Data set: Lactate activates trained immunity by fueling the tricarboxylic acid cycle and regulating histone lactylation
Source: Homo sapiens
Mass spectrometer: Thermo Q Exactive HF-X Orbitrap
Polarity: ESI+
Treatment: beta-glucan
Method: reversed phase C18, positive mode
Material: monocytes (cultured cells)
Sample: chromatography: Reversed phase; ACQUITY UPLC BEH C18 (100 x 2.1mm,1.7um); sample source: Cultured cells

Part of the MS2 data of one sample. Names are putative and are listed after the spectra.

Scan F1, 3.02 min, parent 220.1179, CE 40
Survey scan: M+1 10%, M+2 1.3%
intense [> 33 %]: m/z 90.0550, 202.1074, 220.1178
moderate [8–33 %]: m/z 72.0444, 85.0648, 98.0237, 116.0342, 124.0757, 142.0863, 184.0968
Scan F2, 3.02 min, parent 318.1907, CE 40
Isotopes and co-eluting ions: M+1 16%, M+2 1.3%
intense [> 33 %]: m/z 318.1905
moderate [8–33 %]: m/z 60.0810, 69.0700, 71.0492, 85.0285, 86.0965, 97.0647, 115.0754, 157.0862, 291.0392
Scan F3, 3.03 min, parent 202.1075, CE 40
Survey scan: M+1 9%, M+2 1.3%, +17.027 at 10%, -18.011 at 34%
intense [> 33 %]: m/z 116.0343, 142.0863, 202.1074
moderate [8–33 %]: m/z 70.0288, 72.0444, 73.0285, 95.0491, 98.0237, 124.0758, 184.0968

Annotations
F1 (220.1179): pantothenic acid, C9H17NO5, [M+H]+, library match (level 2). SMILES CC(C)(CO)C(O)C(=O)NCCC(=O)O. Belongs to Organic oxygen compounds > Organooxygen compounds.
F2 (318.1907): Fragment formulas: 157.0862 C8H13O3+, 115.0754 C6H11O2+, 86.0965 C5H12N+, 85.0285 C4H5O2+, 71.0492 C4H7O+, 69.0700 C5H9+. Fragments are those of a acylcarnitine. Mass fits CAR 8:1;O2, C15H27NO6, as [M+H]+. The places of the oxygens and of any double bond are not determined.
F3 (202.1075): Composition C9H16NO4+; not identified further.
